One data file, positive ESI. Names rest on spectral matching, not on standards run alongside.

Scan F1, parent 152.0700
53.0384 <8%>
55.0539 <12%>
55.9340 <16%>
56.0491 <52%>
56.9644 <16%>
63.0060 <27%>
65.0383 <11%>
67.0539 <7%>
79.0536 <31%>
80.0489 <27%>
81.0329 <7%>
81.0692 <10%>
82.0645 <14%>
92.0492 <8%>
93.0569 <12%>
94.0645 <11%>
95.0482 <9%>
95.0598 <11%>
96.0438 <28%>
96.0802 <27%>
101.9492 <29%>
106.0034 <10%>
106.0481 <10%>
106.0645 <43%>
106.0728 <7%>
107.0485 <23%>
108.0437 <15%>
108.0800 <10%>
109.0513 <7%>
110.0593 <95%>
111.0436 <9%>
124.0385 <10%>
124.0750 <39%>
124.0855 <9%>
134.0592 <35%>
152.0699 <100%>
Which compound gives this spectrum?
Composition C8H10NO2+; not identified further. Retention time: 2.1 min.

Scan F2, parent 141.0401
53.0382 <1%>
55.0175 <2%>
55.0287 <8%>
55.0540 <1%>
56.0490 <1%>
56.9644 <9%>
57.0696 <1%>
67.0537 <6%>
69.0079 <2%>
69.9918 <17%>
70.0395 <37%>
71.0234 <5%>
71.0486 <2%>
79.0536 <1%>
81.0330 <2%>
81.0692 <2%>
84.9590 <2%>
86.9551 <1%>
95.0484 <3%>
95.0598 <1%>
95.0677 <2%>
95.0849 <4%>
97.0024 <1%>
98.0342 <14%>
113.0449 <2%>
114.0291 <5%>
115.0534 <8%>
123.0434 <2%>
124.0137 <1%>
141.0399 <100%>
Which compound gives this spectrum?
Fragments: 98.0342 C3H4N3O+, 69.9918 C2NO2+, 55.0287 C2H3N2+. Composition C4H5N4O2+; not identified further. May be an in-source fragment. Retention time: 2.2 min.

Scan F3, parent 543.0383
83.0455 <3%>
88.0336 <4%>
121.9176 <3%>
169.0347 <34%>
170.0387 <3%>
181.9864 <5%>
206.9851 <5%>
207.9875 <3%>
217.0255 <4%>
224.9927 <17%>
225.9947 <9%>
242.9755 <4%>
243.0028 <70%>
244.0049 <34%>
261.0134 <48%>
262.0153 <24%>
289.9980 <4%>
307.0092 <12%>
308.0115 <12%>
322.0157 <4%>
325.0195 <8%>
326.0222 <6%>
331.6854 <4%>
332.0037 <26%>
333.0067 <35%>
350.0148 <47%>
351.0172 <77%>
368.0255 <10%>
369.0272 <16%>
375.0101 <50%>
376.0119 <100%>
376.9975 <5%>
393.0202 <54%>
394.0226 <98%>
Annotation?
No confident match or formula. Retention time: 2.2 min.

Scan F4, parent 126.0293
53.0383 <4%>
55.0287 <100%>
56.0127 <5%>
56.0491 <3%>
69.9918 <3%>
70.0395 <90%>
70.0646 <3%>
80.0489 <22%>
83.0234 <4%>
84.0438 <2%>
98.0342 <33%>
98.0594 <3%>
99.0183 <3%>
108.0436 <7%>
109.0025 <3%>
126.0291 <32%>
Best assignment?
Main product ions: 98.0342 C3H4N3O+, 83.0234 C3H3N2O+, 56.0127 C2H2NO+, 55.0287 C2H3N2+. Composition C4H4N3O2+; not identified further. May be an in-source fragment. Retention time: 2.2 min.

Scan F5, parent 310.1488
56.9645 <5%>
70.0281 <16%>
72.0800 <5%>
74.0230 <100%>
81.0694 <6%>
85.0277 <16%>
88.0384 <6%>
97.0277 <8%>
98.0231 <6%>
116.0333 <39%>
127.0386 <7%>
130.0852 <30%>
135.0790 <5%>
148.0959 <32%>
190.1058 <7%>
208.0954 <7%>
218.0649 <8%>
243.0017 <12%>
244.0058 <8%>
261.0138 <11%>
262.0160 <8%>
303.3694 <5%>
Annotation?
Peaks explained: 148.0959 C6H14NO3+, 116.0333 C4H6NO3+, 74.0230 C2H4NO2+. Ion C12H24NO8+, likely [M+H]+ of C12H23NO8; structure open. Retention time: 2.3 min.

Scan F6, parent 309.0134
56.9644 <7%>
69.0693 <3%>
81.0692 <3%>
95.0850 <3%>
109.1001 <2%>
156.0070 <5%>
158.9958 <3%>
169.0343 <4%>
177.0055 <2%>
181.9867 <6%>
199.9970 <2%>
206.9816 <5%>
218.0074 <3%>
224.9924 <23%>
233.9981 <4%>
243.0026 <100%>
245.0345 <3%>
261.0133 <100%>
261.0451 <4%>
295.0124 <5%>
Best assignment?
Unknown. Retention time: 2.4 min.

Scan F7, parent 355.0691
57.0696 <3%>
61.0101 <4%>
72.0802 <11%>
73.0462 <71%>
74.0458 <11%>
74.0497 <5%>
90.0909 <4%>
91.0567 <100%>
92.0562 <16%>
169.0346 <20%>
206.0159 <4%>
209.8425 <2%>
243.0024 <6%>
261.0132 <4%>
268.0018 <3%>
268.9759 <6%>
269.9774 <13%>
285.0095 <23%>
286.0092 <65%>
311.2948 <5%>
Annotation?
Not annotated. Retention time: 2.4 min.

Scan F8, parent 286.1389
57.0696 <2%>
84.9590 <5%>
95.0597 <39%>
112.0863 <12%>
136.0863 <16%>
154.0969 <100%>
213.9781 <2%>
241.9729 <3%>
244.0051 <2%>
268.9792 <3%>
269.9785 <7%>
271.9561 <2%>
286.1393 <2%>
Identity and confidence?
Fragment formulas: 154.0969 C7H12N3O+, 136.0863 C7H10N3+, 95.0597 C5H7N2+. Ion C12H20N3O5+, likely [M+H]+ of C12H19N3O5; structure open. Likely class: Organooxygen compounds. Retention time: 2.4 min.
Candidates for C12H19N3O5 [M+H]+, with the chance of each: 0.20 CC(=O)NCCc1cn(C2OC(CO)C(O)C2O)cn1 (in silico) | 0.80 none of these

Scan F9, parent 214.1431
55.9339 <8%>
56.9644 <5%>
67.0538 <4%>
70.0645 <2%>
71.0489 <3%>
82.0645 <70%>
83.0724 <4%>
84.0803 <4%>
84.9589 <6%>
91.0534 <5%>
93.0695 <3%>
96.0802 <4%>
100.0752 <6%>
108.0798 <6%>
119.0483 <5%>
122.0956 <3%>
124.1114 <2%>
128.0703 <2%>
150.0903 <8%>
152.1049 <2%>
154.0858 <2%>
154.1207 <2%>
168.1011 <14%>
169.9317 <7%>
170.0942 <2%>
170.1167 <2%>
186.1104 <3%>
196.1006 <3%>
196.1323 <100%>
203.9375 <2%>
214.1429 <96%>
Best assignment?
Main product ions: 196.1323 C11H18NO2+, 168.1011 C9H14NO2+, 82.0645 C5H8N+. Ion C11H20NO3+, likely [M+H]+ of C11H19NO3; structure open. Retention time: 2.4 min.
Candidates for C11H19NO3 [M+H]+, with the chance of each: 0.49 Ecgonine ethyl ester, CCOC(=O)C1C(O)CC2CCC1N2C | 0.03 CCOC(=O)C1CC2CCC(C1O)N2C (in silico) | 0.03 COC(=O)C1C2CCC(CC1(C)O)N2C (in silico) | 0.45 none of these

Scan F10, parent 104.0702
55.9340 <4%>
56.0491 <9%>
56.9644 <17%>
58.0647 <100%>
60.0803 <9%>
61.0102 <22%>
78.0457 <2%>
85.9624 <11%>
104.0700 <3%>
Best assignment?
Assigned ions: 60.0803 C3H10N+, 58.0647 C3H8N+, 56.0491 C3H6N+. Ion C4H10NO2+, likely [M+H]+ of C4H9NO2; structure open. Likely class: Carboxylic acids and derivatives. Retention time: 2.5 min.
Candidates for C4H9NO2 [M+H]+, with the chance of each: 0.10 2-aminobutyric acid, CCC(N)C(=O)O | 0.03 N-Ethylglycine, CCNCC(=O)O | 0.03 Dimethylglycine, CN(C)CC(=O)O | 0.84 none of these

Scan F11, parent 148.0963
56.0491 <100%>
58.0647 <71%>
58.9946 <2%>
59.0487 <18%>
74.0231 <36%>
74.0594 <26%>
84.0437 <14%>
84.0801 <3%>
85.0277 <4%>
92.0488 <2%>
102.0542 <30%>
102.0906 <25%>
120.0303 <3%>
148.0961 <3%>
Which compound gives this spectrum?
Main product ions: 58.0647 C3H8N+, 56.0491 C3H6N+. Composition C6H14NO3+; not identified further. Retention time: 2.5 min.

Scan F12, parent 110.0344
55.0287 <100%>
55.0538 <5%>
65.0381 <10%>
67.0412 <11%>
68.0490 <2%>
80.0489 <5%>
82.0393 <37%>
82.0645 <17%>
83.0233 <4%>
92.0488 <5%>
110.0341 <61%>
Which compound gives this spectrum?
Assigned ions: 83.0233 C3H3N2O+, 82.0393 C3H4N3+, 55.0287 C2H3N2+. Ion C4H4N3O+, likely [M+H]+ of C4H3N3O; structure open. Retention time: 2.5 min.

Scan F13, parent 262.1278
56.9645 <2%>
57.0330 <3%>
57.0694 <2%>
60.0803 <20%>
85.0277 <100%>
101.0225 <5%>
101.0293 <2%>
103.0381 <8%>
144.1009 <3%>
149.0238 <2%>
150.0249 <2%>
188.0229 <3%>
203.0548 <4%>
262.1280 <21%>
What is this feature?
Peaks explained: 103.0381 C4H7O3+, 101.0225 C4H5O3+, 85.0277 C4H5O2+, 60.0803 C3H10N+. Lipid CAR 4:1;O2 (C11H19NO6, [M+H]+), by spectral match. Retention time: 2.6 min.

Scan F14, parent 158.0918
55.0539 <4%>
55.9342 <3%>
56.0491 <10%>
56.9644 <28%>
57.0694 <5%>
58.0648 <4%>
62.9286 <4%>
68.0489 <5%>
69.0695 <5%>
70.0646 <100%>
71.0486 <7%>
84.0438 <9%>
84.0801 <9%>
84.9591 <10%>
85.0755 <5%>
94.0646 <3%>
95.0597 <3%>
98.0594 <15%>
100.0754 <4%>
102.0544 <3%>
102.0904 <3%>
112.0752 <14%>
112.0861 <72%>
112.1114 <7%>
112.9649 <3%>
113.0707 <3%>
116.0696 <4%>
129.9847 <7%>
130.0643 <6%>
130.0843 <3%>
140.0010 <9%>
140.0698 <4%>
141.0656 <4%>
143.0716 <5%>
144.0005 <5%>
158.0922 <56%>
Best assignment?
Assigned ions: 112.0861 C5H10N3+, 98.0594 C5H8NO+, 70.0646 C4H8N+, 56.0491 C3H6N+. Ion C6H12N3O2+, likely [M+H]+ of C6H11N3O2; structure open. Retention time: 2.6 min.
Candidates for C6H11N3O2 [M+H]+, with the chance of each: 0.21 2-amino-5-(cyanoamino)pentanoic acid, N#CNCCCC(N)C(=O)O | 0.04 NC1=NCCCC(C(=O)O)N1 | 0.75 none of these

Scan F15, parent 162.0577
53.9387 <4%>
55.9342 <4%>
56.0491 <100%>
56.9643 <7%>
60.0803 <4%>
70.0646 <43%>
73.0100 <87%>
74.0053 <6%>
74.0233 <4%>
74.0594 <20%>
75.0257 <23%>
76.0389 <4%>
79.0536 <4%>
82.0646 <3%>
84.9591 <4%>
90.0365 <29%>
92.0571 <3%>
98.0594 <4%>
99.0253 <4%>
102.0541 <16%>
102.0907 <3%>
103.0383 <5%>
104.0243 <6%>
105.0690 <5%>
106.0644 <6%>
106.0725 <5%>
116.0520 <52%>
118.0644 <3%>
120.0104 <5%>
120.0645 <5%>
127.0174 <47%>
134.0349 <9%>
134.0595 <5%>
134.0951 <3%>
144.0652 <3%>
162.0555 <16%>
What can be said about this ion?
Peaks explained: 116.0520 C5H10NS+, 90.0365 C3H8NS+, 75.0257 C3H7S+, 73.0100 C3H5S+, 70.0646 C4H8N+, 56.0491 C3H6N+. Composition C6H12NO2S+; not identified further. Retention time: 2.6 min.

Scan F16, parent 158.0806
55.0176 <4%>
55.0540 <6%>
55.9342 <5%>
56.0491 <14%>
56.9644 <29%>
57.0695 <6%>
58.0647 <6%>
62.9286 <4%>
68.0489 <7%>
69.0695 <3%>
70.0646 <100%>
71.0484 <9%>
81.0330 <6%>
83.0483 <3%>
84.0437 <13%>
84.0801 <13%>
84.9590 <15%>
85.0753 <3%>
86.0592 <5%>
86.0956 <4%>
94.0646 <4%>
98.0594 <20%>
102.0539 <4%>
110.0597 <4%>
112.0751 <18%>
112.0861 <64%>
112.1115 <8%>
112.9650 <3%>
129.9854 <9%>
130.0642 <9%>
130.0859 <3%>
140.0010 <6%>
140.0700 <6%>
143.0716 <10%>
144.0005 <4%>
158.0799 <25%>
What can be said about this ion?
Peaks explained: 112.0751 C6H10NO+, 98.0594 C5H8NO+, 70.0646 C4H8N+, 56.0491 C3H6N+. Composition C7H12NO3+; not identified further. Retention time: 2.6 min.

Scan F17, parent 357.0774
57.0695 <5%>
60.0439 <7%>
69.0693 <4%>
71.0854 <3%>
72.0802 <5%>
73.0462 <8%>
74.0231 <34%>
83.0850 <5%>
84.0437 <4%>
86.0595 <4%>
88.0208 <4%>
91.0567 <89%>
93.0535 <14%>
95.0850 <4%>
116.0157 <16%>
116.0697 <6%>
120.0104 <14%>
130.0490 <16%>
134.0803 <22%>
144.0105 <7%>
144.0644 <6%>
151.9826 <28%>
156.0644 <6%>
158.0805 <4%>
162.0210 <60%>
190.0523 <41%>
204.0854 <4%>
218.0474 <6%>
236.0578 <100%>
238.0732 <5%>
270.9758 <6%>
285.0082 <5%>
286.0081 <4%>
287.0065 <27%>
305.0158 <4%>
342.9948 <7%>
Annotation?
Fragments: 236.0578 C8H14NO5S+, 91.0567 C4H11S+. Ion C11H21N2O7S2+, likely [M+H]+ of C11H20N2O7S2; structure open. Retention time: 2.7 min.

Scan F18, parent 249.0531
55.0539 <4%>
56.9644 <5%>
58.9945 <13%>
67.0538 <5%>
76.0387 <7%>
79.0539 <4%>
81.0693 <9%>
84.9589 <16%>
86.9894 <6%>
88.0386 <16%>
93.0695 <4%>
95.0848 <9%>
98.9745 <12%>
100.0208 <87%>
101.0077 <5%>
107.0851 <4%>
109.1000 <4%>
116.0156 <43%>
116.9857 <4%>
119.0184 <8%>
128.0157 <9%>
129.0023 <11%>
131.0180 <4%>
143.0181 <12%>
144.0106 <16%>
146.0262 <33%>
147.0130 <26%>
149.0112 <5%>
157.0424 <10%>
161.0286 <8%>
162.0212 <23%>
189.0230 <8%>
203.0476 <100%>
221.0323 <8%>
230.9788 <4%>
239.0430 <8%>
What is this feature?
Peaks explained: 203.0476 C7H11N2O3S+, 100.0208 C4H6NS+. Ion C8H13N2O5S+, likely [M+H]+ of C8H12N2O5S; structure open. Retention time: 2.7 min.
Candidates for C8H12N2O5S [M+H]+, with the chance of each: 0.17 CC1(C(=O)O)NC(C(=O)NCC(=O)O)CS1 (in silico) | 0.03 O=C(O)CNC(=O)C1CSCC(C(=O)O)N1 (in silico) | 0.80 none of these

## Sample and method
Species: Homo sapiens
Mass spectrometer: Orbitrap Fusion Lumos
Study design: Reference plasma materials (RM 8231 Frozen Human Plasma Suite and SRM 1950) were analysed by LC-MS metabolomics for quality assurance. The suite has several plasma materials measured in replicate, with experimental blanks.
Extract: cold ethanol protein precipitation
Material: plasma (NIST SRM 1950)
Method: C18 HSS T3, positive mode
Project: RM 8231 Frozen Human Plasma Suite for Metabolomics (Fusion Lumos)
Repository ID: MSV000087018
